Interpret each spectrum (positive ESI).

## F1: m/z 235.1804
58.0648 : 46 [C3H8N+]
86.0961 : 999 [C5H12N+]
87.0994 : 561
Ion C14H23N2O+, likely [M+H]+ of C14H22N2O; structure open. Estimated probability 0.99. Retention 7.2 min. CE 35.

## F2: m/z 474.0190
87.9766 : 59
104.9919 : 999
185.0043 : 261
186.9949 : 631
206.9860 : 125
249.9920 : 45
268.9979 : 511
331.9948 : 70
No confident match or formula. Retention 7.4 min. CE 35.

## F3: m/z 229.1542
58.0649 : 163 [C3H8N+]
59.0727 : 41
60.0805 : 168 [C3H10N+]
70.0648 : 999 [C4H8N+]
114.0546 : 97 [C5H8NO2+]
142.0860 : 390 [C7H12NO2+]
229.1546 : 355 [C11H21N2O3+ (precursor)]
The ion is C11H21N2O3+. Class: Carboxylic acids and derivatives. Estimated probability 0.99. Retention 7.2 min. CE 35.
Candidates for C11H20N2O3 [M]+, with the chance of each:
  Tmap, CC(C(=O)N1CCCC1C(=O)[O-])[N+](C)(C)C (30%)
  other (70%)

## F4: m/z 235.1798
58.0649 : 56 [C3H8N+]
86.0961 : 999 [C5H12N+]
87.0994 : 527
Ion C14H23N2O+, likely [M+H]+ of C14H22N2O; structure open. Estimated probability 0.99. Retention 7.1 min. CE 35.

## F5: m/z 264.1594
70.0648 : 70 [C4H8N+]
88.0753 : 536 [C4H10NO+]
109.0644 : 65 [C7H9O+]
121.0644 : 255 [C8H9O+]
128.1065 : 291 [C7H14NO+]
149.0957 : 999 [C10H13O+]
264.1588 : 149 [C15H22NO3+ (precursor)]
The ion is C15H22NO3+. Estimated probability 1.00. Retention 7.2 min. CE 35.

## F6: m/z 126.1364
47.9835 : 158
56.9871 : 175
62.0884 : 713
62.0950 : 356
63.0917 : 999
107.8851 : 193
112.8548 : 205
Unknown. Retention 7.2 min. CE 35.

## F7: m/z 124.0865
42.0337 : 999 [C2H4N+]
50.9438 : 51
66.0336 : 49 [C4H4N+]
83.0600 : 492 [C4H7N2+]
107.0602 : 55 [C6H7N2+]
124.0864 : 840 [C6H10N3+ (precursor)]
The ion is C6H10N3+. Estimated probability 0.98. Retention 7.1 min. CE 35.

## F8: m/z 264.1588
70.0648 : 68 [C4H8N+]
88.0754 : 532 [C4H10NO+]
109.0644 : 78 [C7H9O+]
121.0644 : 253 [C8H9O+]
128.1066 : 270 [C7H14NO+]
149.0958 : 999 [C10H13O+]
264.1592 : 147 [C15H22NO3+ (precursor)]
Ion C15H22NO3+, likely [M+H]+ of C15H21NO3; structure open. Estimated probability 0.99. Retention 7.2 min. CE 35.
Candidates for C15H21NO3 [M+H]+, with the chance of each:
  1-(4-methoxyphenyl)-2-methyl-2-morpholin-4-ylpropan-1-one, COc1ccc(C(=O)C(C)(C)N2CCOCC2)cc1 (49%)
  1-(3-methoxyphenyl)-2-methyl-2-morpholin-4-ylpropan-1-one, COc1cccc(C(=O)C(C)(C)N2CCOCC2)c1 (26%)
  other (25%)

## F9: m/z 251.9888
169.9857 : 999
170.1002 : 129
No annotation. Retention 7.4 min. CE 35.

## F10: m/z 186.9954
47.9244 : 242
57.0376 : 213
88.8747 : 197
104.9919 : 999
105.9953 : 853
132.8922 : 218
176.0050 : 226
Unassigned. Retention 7.3 min. CE 35.

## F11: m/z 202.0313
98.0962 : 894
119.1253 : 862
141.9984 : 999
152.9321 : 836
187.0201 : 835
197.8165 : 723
Unassigned. Retention 7.3 min. CE 35.

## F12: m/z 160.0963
44.0493 : 202
45.0333 : 47 [C2H5O+]
58.0649 : 580 [C3H8N+]
70.0648 : 68
88.0753 : 999 [C4H10NO+]
100.0752 : 46
102.0546 : 86
160.0963 : 999 [C7H14NO3+ (precursor)]
Formula C7H13NO3, ion [M+H]+. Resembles Betonicine (C[N+]1(C)CC(O)CC1C(=O)[O-]) but not peak for peak; possibly an isomer. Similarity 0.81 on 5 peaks. Retention 7.1 min. CE 35.

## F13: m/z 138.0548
42.0338 : 73 [C2H4N+]
65.0383 : 172 [C5H5+]
67.0540 : 145 [C5H7+]
78.0336 : 122 [C5H4N+]
92.0491 : 173 [C6H6N+]
93.0569 : 155 [C6H7N+•]
94.0647 : 750 [C6H8N+]
96.0440 : 145 [C5H6NO+]
110.0597 : 374 [C6H8NO+]
138.0545 : 999 [C7H8NO2+ (precursor)]
The ion is C7H8NO2+. Class: Pyridines and derivatives. Estimated probability 1.00. Retention 7.2 min. CE 35.

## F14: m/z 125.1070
41.0384 : 73 [C3H5+]
42.0337 : 95 [C2H4N+]
57.0696 : 268 [C4H9+]
69.0444 : 512 [C3H5N2+]
81.0444 : 182 [C4H5N2+]
95.0600 : 85 [C5H7N2+]
108.0552 : 100
109.0756 : 217 [C6H9N2+]
110.0834 : 267
125.1069 : 999 [C7H13N2+ (precursor)]
The ion is C7H13N2+. Estimated probability 1.00. Retention 7.1 min. CE 35.

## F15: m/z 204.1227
60.0805 : 120 [C3H10N+]
85.0281 : 999 [C4H5O2+]
The ion is C9H18NO4+. Estimated probability 1.00. Retention 7.2 min. CE 35.

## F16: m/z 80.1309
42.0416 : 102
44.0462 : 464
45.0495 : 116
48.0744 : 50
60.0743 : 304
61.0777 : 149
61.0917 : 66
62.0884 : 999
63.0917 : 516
Unknown. Retention 7.2 min. CE 35.

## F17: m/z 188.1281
58.0649 : 999 [C3H8N+]
114.0909 : 598 [C6H12NO+]
188.1277 : 443 [C9H18NO3+ (precursor)]
The ion is C9H18NO3+. Estimated probability 0.99. Retention 7.3 min. CE 35.

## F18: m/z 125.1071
42.0336 : 79 [C2H4N+]
57.0696 : 198 [C4H9+]
69.0444 : 474 [C3H5N2+]
81.0444 : 180 [C4H5N2+]
95.0601 : 87 [C5H7N2+]
96.0679 : 57
108.0553 : 54
109.0756 : 256 [C6H9N2+]
110.0834 : 199
125.1069 : 999 [C7H13N2+ (precursor)]
The ion is C7H13N2+. Class: Azoles. Estimated probability 1.00. Retention 7.2 min. CE 35.

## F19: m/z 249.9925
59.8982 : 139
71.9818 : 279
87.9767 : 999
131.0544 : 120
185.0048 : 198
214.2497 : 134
Unknown. Retention 7.4 min. CE 35.

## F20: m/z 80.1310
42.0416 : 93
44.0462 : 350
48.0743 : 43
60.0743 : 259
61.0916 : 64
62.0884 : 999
No annotation. Retention 7.3 min. CE 35.

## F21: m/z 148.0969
74.0233 : 999 [C2H4NO2+]
84.0805 : 45 [C5H10N+]
The ion is C6H14NO3+. Estimated probability 1.00. Retention 7.3 min. CE 35.

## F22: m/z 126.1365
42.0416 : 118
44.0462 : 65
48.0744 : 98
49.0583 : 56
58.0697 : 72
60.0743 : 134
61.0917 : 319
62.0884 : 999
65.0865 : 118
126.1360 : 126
No annotation. Retention 7.3 min. CE 35.

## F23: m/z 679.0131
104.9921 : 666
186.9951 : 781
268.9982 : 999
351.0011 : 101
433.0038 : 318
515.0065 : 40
Unknown. Retention 7.3 min. CE 35.

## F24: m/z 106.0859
42.0337 : 454 [C2H4N+]
44.0493 : 497 [C2H6N+]
45.0333 : 493 [C2H5O+]
58.0649 : 182
70.0648 : 999 [C4H8N+]
88.0753 : 824 [C4H10NO+]
106.0858 : 514 [C4H12NO2+ (precursor)]
Neutral formula C4H11NO2 ([M+H]+); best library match Diethanolamine, SMILES C(O)CNCCO. Retention 7.1 min. CE 35.

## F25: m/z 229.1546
58.0649 : 140 [C3H8N+]
60.0805 : 191 [C3H10N+]
70.0648 : 999 [C4H8N+]
96.0806 : 52 [C6H10N+]
114.0545 : 100 [C5H8NO2+]
114.0910 : 44 [C6H12NO+]
124.0752 : 67 [C7H10NO+]
142.0858 : 343 [C7H12NO2+]
229.1542 : 361 [C11H21N2O3+ (precursor)]
The ion is C11H21N2O3+. Class: Carboxylic acids and derivatives. Estimated probability 0.99. Retention 7.2 min. CE 35.
Candidates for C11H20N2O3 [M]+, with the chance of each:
  Tmap, CC(C(=O)N1CCCC1C(=O)[O-])[N+](C)(C)C (30%)
  other (70%)

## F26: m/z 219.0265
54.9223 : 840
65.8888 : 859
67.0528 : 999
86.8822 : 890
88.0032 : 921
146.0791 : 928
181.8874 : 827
Unassigned. Retention 7.2 min. CE 35.

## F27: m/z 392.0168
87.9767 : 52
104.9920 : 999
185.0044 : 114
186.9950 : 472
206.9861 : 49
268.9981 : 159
Unknown. Retention 7.4 min. CE 35.

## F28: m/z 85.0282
42.0337 : 171
43.0177 : 384 [C2H3O+]
43.0371 : 70
44.0211 : 53
44.0318 : 52
56.0493 : 78
57.0332 : 207 [C3H5O+]
78.0377 : 46
82.9266 : 46
85.0281 : 999 [C4H5O2+ (precursor)]
The ion is C4H5O2+. May be an in-source fragment. Estimated probability 0.98. Retention 7.2 min. CE 35.

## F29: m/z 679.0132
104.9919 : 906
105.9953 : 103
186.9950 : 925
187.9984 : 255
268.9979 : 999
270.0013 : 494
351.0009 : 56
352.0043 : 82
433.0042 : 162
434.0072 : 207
Unassigned. Retention 7.3 min. CE 35.

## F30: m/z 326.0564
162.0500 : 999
Not annotated. Retention 7.3 min. CE 35.

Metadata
Organism or sample type: Homo sapiens
Acquired on: Thermo Orbitrap Fusion Lumos Tribrid
Time: day 28 after CAR T infusion
Treatment: CD19 CAR T cell therapy
Method: HILIC positive
Clinical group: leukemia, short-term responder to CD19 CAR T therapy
Material: bone marrow serum
Sample metadata: outcome: Short term responders
Study: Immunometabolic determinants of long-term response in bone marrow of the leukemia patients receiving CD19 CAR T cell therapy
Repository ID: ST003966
